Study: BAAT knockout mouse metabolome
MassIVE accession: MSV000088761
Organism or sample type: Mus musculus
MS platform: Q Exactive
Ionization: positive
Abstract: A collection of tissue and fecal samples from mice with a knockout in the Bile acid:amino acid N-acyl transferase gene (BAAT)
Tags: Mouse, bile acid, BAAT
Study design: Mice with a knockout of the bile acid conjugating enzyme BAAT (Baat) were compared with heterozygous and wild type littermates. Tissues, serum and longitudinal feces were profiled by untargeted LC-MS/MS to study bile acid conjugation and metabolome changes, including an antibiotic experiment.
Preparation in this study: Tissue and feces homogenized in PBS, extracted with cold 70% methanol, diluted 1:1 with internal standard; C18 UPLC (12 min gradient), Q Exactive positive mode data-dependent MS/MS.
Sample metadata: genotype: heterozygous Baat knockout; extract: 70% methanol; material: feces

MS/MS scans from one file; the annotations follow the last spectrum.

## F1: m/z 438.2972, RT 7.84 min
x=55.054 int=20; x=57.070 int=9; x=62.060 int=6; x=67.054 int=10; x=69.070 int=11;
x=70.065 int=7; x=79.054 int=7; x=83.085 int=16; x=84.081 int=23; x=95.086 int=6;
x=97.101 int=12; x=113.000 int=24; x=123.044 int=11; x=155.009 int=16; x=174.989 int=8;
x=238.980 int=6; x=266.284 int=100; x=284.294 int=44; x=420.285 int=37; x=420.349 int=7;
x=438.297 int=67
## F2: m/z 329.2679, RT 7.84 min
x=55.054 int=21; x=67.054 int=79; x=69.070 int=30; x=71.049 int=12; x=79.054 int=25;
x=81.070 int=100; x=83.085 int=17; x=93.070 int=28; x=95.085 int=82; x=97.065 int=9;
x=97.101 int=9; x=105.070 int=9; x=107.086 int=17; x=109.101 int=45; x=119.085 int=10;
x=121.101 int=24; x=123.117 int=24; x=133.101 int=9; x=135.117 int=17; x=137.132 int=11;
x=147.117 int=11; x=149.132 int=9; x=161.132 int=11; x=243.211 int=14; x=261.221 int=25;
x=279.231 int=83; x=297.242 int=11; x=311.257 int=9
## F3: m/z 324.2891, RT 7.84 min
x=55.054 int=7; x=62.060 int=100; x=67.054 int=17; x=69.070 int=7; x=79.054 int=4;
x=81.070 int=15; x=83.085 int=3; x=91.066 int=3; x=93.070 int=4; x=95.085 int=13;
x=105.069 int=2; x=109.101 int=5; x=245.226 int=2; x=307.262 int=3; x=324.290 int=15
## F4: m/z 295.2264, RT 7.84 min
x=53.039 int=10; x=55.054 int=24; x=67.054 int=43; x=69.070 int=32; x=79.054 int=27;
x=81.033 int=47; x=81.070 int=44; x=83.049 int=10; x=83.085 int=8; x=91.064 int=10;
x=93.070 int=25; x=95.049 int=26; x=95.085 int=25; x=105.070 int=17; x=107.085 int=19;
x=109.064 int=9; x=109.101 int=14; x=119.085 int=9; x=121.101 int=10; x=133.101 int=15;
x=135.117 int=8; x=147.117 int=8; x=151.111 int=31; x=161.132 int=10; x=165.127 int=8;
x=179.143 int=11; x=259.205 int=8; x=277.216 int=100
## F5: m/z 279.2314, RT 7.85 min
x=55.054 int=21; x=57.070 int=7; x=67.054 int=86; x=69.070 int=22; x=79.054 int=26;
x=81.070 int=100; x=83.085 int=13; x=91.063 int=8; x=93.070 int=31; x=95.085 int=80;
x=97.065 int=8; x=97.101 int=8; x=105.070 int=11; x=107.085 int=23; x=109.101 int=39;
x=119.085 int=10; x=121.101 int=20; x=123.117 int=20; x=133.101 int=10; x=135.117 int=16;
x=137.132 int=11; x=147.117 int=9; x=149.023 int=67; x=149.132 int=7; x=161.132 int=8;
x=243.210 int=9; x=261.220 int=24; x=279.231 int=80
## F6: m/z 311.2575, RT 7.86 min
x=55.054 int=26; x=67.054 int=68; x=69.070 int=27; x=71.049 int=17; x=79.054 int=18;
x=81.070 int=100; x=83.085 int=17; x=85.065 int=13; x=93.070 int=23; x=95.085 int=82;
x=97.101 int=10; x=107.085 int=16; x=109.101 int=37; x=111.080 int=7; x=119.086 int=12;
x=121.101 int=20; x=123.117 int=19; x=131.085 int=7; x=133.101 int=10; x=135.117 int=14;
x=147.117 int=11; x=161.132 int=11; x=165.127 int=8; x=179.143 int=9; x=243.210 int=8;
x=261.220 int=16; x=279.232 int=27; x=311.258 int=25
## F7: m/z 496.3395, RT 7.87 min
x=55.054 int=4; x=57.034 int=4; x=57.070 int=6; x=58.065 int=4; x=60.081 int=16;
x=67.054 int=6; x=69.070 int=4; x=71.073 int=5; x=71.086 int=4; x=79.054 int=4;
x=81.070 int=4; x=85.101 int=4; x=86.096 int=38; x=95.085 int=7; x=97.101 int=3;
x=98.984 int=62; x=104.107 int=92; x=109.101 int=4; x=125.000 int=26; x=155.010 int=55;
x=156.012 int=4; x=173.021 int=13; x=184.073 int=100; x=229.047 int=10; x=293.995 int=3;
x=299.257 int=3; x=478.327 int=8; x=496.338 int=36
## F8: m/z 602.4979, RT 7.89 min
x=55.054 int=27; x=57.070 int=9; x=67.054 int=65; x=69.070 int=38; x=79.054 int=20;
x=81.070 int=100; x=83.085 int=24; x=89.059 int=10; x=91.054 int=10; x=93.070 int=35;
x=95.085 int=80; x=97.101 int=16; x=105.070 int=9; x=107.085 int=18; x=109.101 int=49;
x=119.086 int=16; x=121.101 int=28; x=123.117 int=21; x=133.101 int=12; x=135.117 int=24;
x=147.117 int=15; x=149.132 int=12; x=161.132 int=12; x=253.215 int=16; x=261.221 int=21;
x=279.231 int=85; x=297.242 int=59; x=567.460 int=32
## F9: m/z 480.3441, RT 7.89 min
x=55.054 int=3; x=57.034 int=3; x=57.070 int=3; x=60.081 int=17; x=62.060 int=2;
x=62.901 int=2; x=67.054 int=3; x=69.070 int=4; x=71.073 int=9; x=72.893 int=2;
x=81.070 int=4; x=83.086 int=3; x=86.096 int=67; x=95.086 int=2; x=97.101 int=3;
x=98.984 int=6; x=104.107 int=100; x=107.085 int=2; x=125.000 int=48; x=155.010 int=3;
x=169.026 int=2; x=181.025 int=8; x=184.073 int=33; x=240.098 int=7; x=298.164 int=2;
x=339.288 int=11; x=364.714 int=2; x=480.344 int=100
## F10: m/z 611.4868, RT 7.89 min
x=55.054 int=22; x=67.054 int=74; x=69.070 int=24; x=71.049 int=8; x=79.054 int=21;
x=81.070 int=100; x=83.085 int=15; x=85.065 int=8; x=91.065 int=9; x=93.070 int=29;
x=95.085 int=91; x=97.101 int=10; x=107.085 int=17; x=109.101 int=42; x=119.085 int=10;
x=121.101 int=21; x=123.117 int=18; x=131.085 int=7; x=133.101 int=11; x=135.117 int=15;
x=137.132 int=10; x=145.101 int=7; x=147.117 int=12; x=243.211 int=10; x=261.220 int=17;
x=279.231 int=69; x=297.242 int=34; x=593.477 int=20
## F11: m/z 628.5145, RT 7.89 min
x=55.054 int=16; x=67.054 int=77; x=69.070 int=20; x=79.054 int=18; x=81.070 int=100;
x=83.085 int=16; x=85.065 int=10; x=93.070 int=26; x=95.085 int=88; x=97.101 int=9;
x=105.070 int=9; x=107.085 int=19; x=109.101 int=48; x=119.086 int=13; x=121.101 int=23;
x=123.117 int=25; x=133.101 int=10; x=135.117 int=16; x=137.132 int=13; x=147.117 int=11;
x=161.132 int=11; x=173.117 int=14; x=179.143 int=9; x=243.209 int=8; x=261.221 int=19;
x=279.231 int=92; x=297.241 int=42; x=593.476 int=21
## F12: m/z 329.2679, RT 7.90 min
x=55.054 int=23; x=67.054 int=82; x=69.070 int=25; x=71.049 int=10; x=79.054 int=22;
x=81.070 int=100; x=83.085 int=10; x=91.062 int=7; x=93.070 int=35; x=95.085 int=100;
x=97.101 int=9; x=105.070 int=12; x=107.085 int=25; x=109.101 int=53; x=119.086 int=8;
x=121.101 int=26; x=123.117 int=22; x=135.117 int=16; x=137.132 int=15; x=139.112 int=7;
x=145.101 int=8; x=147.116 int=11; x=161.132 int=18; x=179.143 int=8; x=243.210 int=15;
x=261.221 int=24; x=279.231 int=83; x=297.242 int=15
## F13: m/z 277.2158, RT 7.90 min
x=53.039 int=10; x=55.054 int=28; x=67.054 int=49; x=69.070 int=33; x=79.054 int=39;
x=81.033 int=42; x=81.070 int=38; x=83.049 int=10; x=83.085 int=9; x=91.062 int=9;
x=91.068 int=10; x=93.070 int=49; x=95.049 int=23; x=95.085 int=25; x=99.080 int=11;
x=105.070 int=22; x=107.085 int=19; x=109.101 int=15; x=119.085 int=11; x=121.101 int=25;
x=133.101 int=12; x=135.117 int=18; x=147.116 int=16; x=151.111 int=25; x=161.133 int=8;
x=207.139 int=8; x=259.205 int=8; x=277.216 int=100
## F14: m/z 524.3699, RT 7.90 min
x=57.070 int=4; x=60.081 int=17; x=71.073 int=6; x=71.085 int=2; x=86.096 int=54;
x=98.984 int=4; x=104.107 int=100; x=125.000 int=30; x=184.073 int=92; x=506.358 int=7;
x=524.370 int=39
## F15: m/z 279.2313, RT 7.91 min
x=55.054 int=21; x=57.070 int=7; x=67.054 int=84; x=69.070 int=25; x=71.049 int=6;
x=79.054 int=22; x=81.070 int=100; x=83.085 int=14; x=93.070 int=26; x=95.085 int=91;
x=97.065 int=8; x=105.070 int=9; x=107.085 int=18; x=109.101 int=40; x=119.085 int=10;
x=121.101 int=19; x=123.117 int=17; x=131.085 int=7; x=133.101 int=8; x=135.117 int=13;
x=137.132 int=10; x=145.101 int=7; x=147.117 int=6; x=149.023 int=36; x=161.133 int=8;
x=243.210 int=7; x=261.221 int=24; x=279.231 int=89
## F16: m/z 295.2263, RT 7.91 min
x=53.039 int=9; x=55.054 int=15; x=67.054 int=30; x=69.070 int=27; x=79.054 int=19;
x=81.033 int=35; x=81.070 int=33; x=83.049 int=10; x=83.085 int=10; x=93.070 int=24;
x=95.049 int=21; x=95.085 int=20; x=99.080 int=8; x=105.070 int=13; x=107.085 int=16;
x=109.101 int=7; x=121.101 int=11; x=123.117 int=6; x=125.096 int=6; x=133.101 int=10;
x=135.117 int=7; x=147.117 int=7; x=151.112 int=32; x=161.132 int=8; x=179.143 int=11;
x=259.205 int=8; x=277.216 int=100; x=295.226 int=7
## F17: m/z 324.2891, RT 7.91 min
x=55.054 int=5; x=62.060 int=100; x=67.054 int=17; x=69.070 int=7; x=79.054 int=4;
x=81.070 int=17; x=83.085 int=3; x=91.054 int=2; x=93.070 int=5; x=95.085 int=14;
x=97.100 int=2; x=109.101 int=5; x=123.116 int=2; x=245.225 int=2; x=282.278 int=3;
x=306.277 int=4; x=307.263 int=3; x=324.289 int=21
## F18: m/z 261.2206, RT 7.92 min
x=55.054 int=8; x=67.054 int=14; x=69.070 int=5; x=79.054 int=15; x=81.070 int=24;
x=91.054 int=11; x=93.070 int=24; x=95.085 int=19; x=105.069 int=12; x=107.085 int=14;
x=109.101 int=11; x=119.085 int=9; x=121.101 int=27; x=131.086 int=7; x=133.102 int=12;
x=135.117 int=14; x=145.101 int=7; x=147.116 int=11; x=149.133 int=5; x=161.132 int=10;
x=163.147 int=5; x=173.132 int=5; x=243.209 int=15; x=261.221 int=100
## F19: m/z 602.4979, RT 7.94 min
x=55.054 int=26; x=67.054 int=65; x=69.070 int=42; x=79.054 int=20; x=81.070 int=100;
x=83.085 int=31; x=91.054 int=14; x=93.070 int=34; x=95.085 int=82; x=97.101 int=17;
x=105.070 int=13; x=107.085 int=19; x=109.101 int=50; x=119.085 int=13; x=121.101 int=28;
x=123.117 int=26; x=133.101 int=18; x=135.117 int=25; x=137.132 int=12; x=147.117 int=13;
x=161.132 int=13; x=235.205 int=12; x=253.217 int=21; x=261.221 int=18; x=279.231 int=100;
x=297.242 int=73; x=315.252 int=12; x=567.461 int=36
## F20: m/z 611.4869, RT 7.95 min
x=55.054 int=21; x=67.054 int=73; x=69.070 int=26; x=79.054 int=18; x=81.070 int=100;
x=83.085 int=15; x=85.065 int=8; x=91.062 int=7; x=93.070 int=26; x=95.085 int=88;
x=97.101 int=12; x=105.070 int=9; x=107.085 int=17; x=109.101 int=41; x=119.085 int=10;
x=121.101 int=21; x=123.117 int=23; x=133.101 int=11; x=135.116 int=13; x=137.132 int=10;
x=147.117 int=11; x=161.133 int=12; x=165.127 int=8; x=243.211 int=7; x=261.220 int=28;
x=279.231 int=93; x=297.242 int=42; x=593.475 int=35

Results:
F1 (438.2972): [M+H]+ of C21H44NO6P. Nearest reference: LPE O-16:1; the fit is partial.
Peaks:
m/z 79.054 C6H7+
m/z 83.085 C6H11+
m/z 84.081 C5H10N+
m/z 95.086 C7H11+
m/z 97.101 C7H13+
m/z 155.009 C3H8O5P+
m/z 266.284 C18H36N+
m/z 284.294 C18H38NO+
m/z 420.285 C21H43NO5P+ loss of H2O
m/z 438.297 precursor
F2 (329.2679): Likely formula C19H36O4 ([M+H]+, ion C19H37O4+). (p = 0.87).
Peaks:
m/z 55.054 C4H7+
m/z 67.054 C5H7+
m/z 69.070 C5H9+
m/z 71.049 C4H7O+
m/z 79.054 C6H7+
m/z 81.070 C6H9+
m/z 83.085 C6H11+
m/z 93.070 C7H9+
m/z 95.085 C7H11+
m/z 97.065 C6H9O+
m/z 97.101 C7H13+
m/z 105.070 C8H9+
m/z 107.086 C8H11+
m/z 109.101 C8H13+
m/z 119.085 C9H11+
m/z 121.101 C9H13+
m/z 123.117 C9H15+
m/z 133.101 C10H13+
m/z 135.117 C10H15+
m/z 137.132 C10H17+
m/z 147.117 C11H15+
m/z 149.132 C11H17+
m/z 161.132 C12H17+
m/z 243.211 C18H27+ loss of CH10O4
m/z 261.221 C18H29O+ loss of CH8O3
m/z 279.231 C18H31O2+ loss of CH6O2
m/z 297.242 C18H33O3+ loss of CH4O
m/z 311.257 C19H35O3+ loss of H2O
F3 (324.2891): [M+H]+ of NAE 18:2, C20H37NO2.
Peaks:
m/z 55.054 C4H7+
m/z 62.060 C2H8NO+
m/z 67.054 C5H7+
m/z 69.070 C5H9+
m/z 79.054 C6H7+
m/z 81.070 C6H9+
m/z 95.085 C7H11+
m/z 109.101 C8H13+
m/z 324.290 precursor
F4 (295.2264): Ion formula C18H31O3+; adduct and structure open. May be an in-source fragment. (p = 1.00).
Peaks:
m/z 53.039 C4H5+
m/z 55.054 C4H7+
m/z 67.054 C5H7+
m/z 69.070 C5H9+
m/z 79.054 C6H7+
m/z 81.033 C5H5O+
m/z 81.070 C6H9+
m/z 83.049 C5H7O+
m/z 83.085 C6H11+
m/z 93.070 C7H9+
m/z 95.049 C6H7O+
m/z 95.085 C7H11+
m/z 105.070 C8H9+
m/z 107.085 C8H11+
m/z 109.064 C7H9O+
m/z 109.101 C8H13+
m/z 119.085 C9H11+
m/z 121.101 C9H13+
m/z 133.101 C10H13+
m/z 135.117 C10H15+
m/z 147.117 C11H15+
m/z 151.111 C10H15O+
m/z 161.132 C12H17+
m/z 165.127 C11H17O+
m/z 179.143 C12H19O+
m/z 259.205 C18H27O+ loss of 2 H2O
m/z 277.216 C18H29O2+ loss of H2O
F5 (279.2314): Ion formula C18H31O2+; adduct and structure open. Likely class: Fatty Acyls. May be an in-source fragment. (p = 1.00).
Peaks:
m/z 55.054 C4H7+
m/z 57.070 C4H9+
m/z 67.054 C5H7+
m/z 69.070 C5H9+
m/z 79.054 C6H7+
m/z 81.070 C6H9+
m/z 83.085 C6H11+
m/z 93.070 C7H9+
m/z 95.085 C7H11+
m/z 97.065 C6H9O+
m/z 97.101 C7H13+
m/z 105.070 C8H9+
m/z 107.085 C8H11+
m/z 109.101 C8H13+
m/z 119.085 C9H11+
m/z 121.101 C9H13+
m/z 123.117 C9H15+
m/z 133.101 C10H13+
m/z 135.117 C10H15+
m/z 137.132 C10H17+
m/z 147.117 C11H15+
m/z 149.132 C11H17+
m/z 161.132 C12H17+
m/z 243.210 C18H27+ loss of 2 H2O
m/z 261.220 C18H29O+ loss of H2O
m/z 279.231 precursor
F6 (311.2575): Ion formula C19H35O3+; adduct and structure open. Likely class: Fatty Acyls.
Peaks:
m/z 55.054 C4H7+
m/z 67.054 C5H7+
m/z 69.070 C5H9+
m/z 71.049 C4H7O+
m/z 79.054 C6H7+
m/z 81.070 C6H9+
m/z 83.085 C6H11+
m/z 85.065 C5H9O+
m/z 93.070 C7H9+
m/z 95.085 C7H11+
m/z 97.101 C7H13+
m/z 107.085 C8H11+
m/z 109.101 C8H13+
m/z 111.080 C7H11O+
m/z 119.086 C9H11+
m/z 121.101 C9H13+
m/z 123.117 C9H15+
m/z 131.085 C10H11+
m/z 133.101 C10H13+
m/z 135.117 C10H15+
m/z 147.117 C11H15+
m/z 161.132 C12H17+
m/z 165.127 C11H17O+
m/z 179.143 C12H19O+
m/z 243.210 C18H27+ loss of CH8O3
m/z 261.220 C18H29O+ loss of CH6O2
m/z 279.232 C18H31O2+ loss of CH4O
m/z 311.258 precursor
F7 (496.3395): [M+H]+ of LPC 16:0, C24H50NO7P (rule-based lipid annotation).
Peaks:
m/z 57.034 C3H5O+
m/z 57.070 C4H9+
m/z 60.081 C3H10N+
m/z 67.054 C5H7+
m/z 69.070 C5H9+
m/z 81.070 C6H9+
m/z 86.096 C5H12N+
m/z 95.085 C7H11+
m/z 98.984 H4O4P+
m/z 104.107 C5H14NO+
m/z 109.101 C8H13+
m/z 125.000 C2H6O4P+
m/z 155.010 C3H8O5P+
m/z 173.021 C3H10O6P+
m/z 184.073 C5H15NO4P+
m/z 229.047 C6H14O7P+
m/z 478.327 C24H49NO6P+ loss of H2O
m/z 496.338 precursor
F8 (602.4979): Ion formula C34H68NO7+; adduct and structure open.
Peaks:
m/z 55.054 C4H7+
m/z 57.070 C4H9+
m/z 67.054 C5H7+
m/z 69.070 C5H9+
m/z 79.054 C6H7+
m/z 81.070 C6H9+
m/z 83.085 C6H11+
m/z 91.054 C7H7+
m/z 93.070 C7H9+
m/z 95.085 C7H11+
m/z 97.101 C7H13+
m/z 105.070 C8H9+
m/z 107.085 C8H11+
m/z 109.101 C8H13+
m/z 119.086 C9H11+
m/z 121.101 C9H13+
m/z 123.117 C9H15+
m/z 133.101 C10H13+
m/z 135.117 C10H15+
m/z 147.117 C11H15+
m/z 149.132 C11H17+
m/z 161.132 C12H17+
m/z 253.215 C16H29O2+
m/z 261.221 C18H29O+
m/z 279.231 C18H31O2+
m/z 297.242 C18H33O3+
m/z 567.460 C34H63O6+ loss of H2O + NH3
F9 (480.3441): Ion formula C24H51NO6P+; adduct and structure open. Likely class: Glycerophospholipids.
Peaks:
m/z 60.081 C3H10N+
m/z 81.070 C6H9+
m/z 86.096 C5H12N+
m/z 98.984 H4O4P+
m/z 104.107 C5H14NO+
m/z 125.000 C2H6O4P+
m/z 181.025 C5H10O5P+
m/z 184.073 C5H15NO4P+
m/z 240.098 C8H19NO5P+
m/z 339.288 C21H39O3+
m/z 480.344 precursor
F10 (611.4868): Best ion formula, uncertain: C36H67O7+.
Peaks:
m/z 55.054 C4H7+
m/z 67.054 C5H7+
m/z 69.070 C5H9+
m/z 71.049 C4H7O+
m/z 79.054 C6H7+
m/z 81.070 C6H9+
m/z 83.085 C6H11+
m/z 85.065 C5H9O+
m/z 93.070 C7H9+
m/z 95.085 C7H11+
m/z 97.101 C7H13+
m/z 107.085 C8H11+
m/z 109.101 C8H13+
m/z 119.085 C9H11+
m/z 121.101 C9H13+
m/z 123.117 C9H15+
m/z 131.085 C10H11+
m/z 133.101 C10H13+
m/z 135.117 C10H15+
m/z 137.132 C10H17+
m/z 145.101 C11H13+
m/z 147.117 C11H15+
m/z 243.211 C18H27+
m/z 261.220 C18H29O+
m/z 279.231 C18H31O2+
m/z 297.242 C18H33O3+
m/z 593.477 C36H65O6+ loss of H2O
Ranked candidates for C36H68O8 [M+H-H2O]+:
CCCCCC=CCC(O)C(O)CCCCCCCC(=O)OC(CCCCCCCC(=O)O)C(O)CCCCCCCCO (in silico) 0.07
CCCCCC=CCC(O)C(O)CCCCCCCC(=O)OC(CCCCCCCC(=O)O)C(O)CC(O)CCCCCC (in silico) 0.06
not listed 0.87
F11 (628.5145): Likely formula C36H66O7 ([M+NH4]+, ion C36H70NO7+). (p = 0.95).
Peaks:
m/z 55.054 C4H7+
m/z 67.054 C5H7+
m/z 69.070 C5H9+
m/z 79.054 C6H7+
m/z 81.070 C6H9+
m/z 83.085 C6H11+
m/z 85.065 C5H9O+
m/z 93.070 C7H9+
m/z 95.085 C7H11+
m/z 97.101 C7H13+
m/z 105.070 C8H9+
m/z 107.085 C8H11+
m/z 109.101 C8H13+
m/z 119.086 C9H11+
m/z 121.101 C9H13+
m/z 123.117 C9H15+
m/z 133.101 C10H13+
m/z 135.117 C10H15+
m/z 137.132 C10H17+
m/z 147.117 C11H15+
m/z 161.132 C12H17+
m/z 173.117 C9H17O3+
m/z 179.143 C12H19O+
m/z 243.209 C18H27+
m/z 261.221 C18H29O+
m/z 279.231 C18H31O2+
m/z 297.241 C18H33O3+
m/z 593.476 C36H65O6+ loss of H2O + NH3
F12 (329.2679): Likely formula C19H36O4 ([M+H]+, ion C19H37O4+). (p = 0.87).
Peaks:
m/z 55.054 C4H7+
m/z 67.054 C5H7+
m/z 69.070 C5H9+
m/z 71.049 C4H7O+
m/z 79.054 C6H7+
m/z 81.070 C6H9+
m/z 83.085 C6H11+
m/z 93.070 C7H9+
m/z 95.085 C7H11+
m/z 97.101 C7H13+
m/z 105.070 C8H9+
m/z 107.085 C8H11+
m/z 109.101 C8H13+
m/z 119.086 C9H11+
m/z 121.101 C9H13+
m/z 123.117 C9H15+
m/z 135.117 C10H15+
m/z 137.132 C10H17+
m/z 139.112 C9H15O+
m/z 145.101 C11H13+
m/z 147.116 C11H15+
m/z 161.132 C12H17+
m/z 179.143 C12H19O+
m/z 243.210 C18H27+ loss of CH10O4
m/z 261.221 C18H29O+ loss of CH8O3
m/z 279.231 C18H31O2+ loss of CH6O2
m/z 297.242 C18H33O3+ loss of CH4O
F13 (277.2158): Ion formula C18H29O2+; adduct and structure open. May be an in-source fragment.
Peaks:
m/z 53.039 C4H5+
m/z 55.054 C4H7+
m/z 67.054 C5H7+
m/z 69.070 C5H9+
m/z 79.054 C6H7+
m/z 81.033 C5H5O+
m/z 81.070 C6H9+
m/z 83.049 C5H7O+
m/z 83.085 C6H11+
m/z 93.070 C7H9+
m/z 95.049 C6H7O+
m/z 95.085 C7H11+
m/z 99.080 C6H11O+
m/z 105.070 C8H9+
m/z 107.085 C8H11+
m/z 109.101 C8H13+
m/z 119.085 C9H11+
m/z 121.101 C9H13+
m/z 133.101 C10H13+
m/z 135.117 C10H15+
m/z 147.116 C11H15+
m/z 151.111 C10H15O+
m/z 161.133 C12H17+
m/z 207.139 C13H19O2+ loss of C5H10
m/z 259.205 C18H27O+ loss of H2O
m/z 277.216 precursor
F14 (524.3699): Lipid: LPC 18:0 (C26H54NO7P, [M+H]+).
Peaks:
m/z 60.081 C3H10N+
m/z 86.096 C5H12N+
m/z 104.107 C5H14NO+
m/z 125.000 C2H6O4P+
m/z 184.073 C5H15NO4P+
m/z 506.358 C26H53NO6P+ loss of H2O
m/z 524.370 precursor
F15 (279.2313): Ion formula C18H31O2+; adduct and structure open. Likely class: Fatty Acyls. May be an in-source fragment. (p = 1.00).
Peaks:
m/z 55.054 C4H7+
m/z 57.070 C4H9+
m/z 67.054 C5H7+
m/z 69.070 C5H9+
m/z 71.049 C4H7O+
m/z 79.054 C6H7+
m/z 81.070 C6H9+
m/z 83.085 C6H11+
m/z 93.070 C7H9+
m/z 95.085 C7H11+
m/z 97.065 C6H9O+
m/z 105.070 C8H9+
m/z 107.085 C8H11+
m/z 109.101 C8H13+
m/z 119.085 C9H11+
m/z 121.101 C9H13+
m/z 123.117 C9H15+
m/z 131.085 C10H11+
m/z 133.101 C10H13+
m/z 135.117 C10H15+
m/z 137.132 C10H17+
m/z 145.101 C11H13+
m/z 147.117 C11H15+
m/z 161.133 C12H17+
m/z 243.210 C18H27+ loss of 2 H2O
m/z 261.221 C18H29O+ loss of H2O
m/z 279.231 precursor
F16 (295.2263): Ion formula C18H31O3+; adduct and structure open. Likely class: Fatty Acyls. May be an in-source fragment. (p = 1.00).
Peaks:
m/z 53.039 C4H5+
m/z 55.054 C4H7+
m/z 67.054 C5H7+
m/z 69.070 C5H9+
m/z 79.054 C6H7+
m/z 81.033 C5H5O+
m/z 81.070 C6H9+
m/z 83.049 C5H7O+
m/z 83.085 C6H11+
m/z 93.070 C7H9+
m/z 95.049 C6H7O+
m/z 95.085 C7H11+
m/z 99.080 C6H11O+
m/z 105.070 C8H9+
m/z 107.085 C8H11+
m/z 109.101 C8H13+
m/z 121.101 C9H13+
m/z 123.117 C9H15+
m/z 125.096 C8H13O+
m/z 133.101 C10H13+
m/z 135.117 C10H15+
m/z 147.117 C11H15+
m/z 151.112 C10H15O+
m/z 161.132 C12H17+
m/z 179.143 C12H19O+
m/z 259.205 C18H27O+ loss of 2 H2O
m/z 277.216 C18H29O2+ loss of H2O
m/z 295.226 precursor
F17 (324.2891): [M+H]+ of NAE 18:2, C20H37NO2.
Peaks:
m/z 55.054 C4H7+
m/z 62.060 C2H8NO+
m/z 67.054 C5H7+
m/z 69.070 C5H9+
m/z 79.054 C6H7+
m/z 81.070 C6H9+
m/z 93.070 C7H9+
m/z 95.085 C7H11+
m/z 109.101 C8H13+
m/z 324.289 precursor
F18 (261.2206): Ion formula C18H29O+; adduct and structure open. (p = 1.00).
Peaks:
m/z 55.054 C4H7+
m/z 67.054 C5H7+
m/z 69.070 C5H9+
m/z 79.054 C6H7+
m/z 81.070 C6H9+
m/z 91.054 C7H7+
m/z 93.070 C7H9+
m/z 95.085 C7H11+
m/z 105.069 C8H9+
m/z 107.085 C8H11+
m/z 109.101 C8H13+
m/z 119.085 C9H11+
m/z 121.101 C9H13+
m/z 131.086 C10H11+
m/z 133.102 C10H13+
m/z 135.117 C10H15+
m/z 145.101 C11H13+
m/z 147.116 C11H15+
m/z 149.133 C11H17+
m/z 161.132 C12H17+
m/z 163.147 C12H19+ loss of C6H10O
m/z 173.132 C13H17+ loss of C5H12O
m/z 243.209 C18H27+ loss of H2O
m/z 261.221 precursor
F19 (602.4979): Ion formula C34H68NO7+; adduct and structure open.
Peaks:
m/z 55.054 C4H7+
m/z 67.054 C5H7+
m/z 69.070 C5H9+
m/z 79.054 C6H7+
m/z 81.070 C6H9+
m/z 83.085 C6H11+
m/z 91.054 C7H7+
m/z 93.070 C7H9+
m/z 95.085 C7H11+
m/z 97.101 C7H13+
m/z 105.070 C8H9+
m/z 107.085 C8H11+
m/z 109.101 C8H13+
m/z 119.085 C9H11+
m/z 121.101 C9H13+
m/z 123.117 C9H15+
m/z 133.101 C10H13+
m/z 135.117 C10H15+
m/z 137.132 C10H17+
m/z 147.117 C11H15+
m/z 161.132 C12H17+
m/z 235.205 C16H27O+
m/z 253.217 C16H29O2+
m/z 261.221 C18H29O+
m/z 279.231 C18H31O2+
m/z 297.242 C18H33O3+
m/z 315.252 C18H35O4+
m/z 567.461 C34H63O6+ loss of H2O + NH3
F20 (611.4869): Best ion formula, uncertain: C36H67O7+.
Peaks:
m/z 55.054 C4H7+
m/z 67.054 C5H7+
m/z 69.070 C5H9+
m/z 79.054 C6H7+
m/z 81.070 C6H9+
m/z 83.085 C6H11+
m/z 85.065 C5H9O+
m/z 93.070 C7H9+
m/z 95.085 C7H11+
m/z 97.101 C7H13+
m/z 105.070 C8H9+
m/z 107.085 C8H11+
m/z 109.101 C8H13+
m/z 119.085 C9H11+
m/z 121.101 C9H13+
m/z 123.117 C9H15+
m/z 133.101 C10H13+
m/z 135.116 C10H15+
m/z 137.132 C10H17+
m/z 147.117 C11H15+
m/z 161.133 C12H17+
m/z 165.127 C11H17O+
m/z 243.211 C18H27+
m/z 261.220 C18H29O+
m/z 279.231 C18H31O2+
m/z 297.242 C18H33O3+
m/z 593.475 C36H65O6+ loss of H2O
Ranked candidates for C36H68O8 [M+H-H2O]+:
CCCCCC=CCC(O)C(O)CCCCCCCC(=O)OC(CCCCCCCC(=O)O)C(O)CCCCCCCCO (in silico) 0.07
CCCCCC=CCC(O)C(O)CCCCCCCC(=O)OC(CCCCCCCC(=O)O)C(O)CC(O)CCCCCC (in silico) 0.06
not listed 0.87
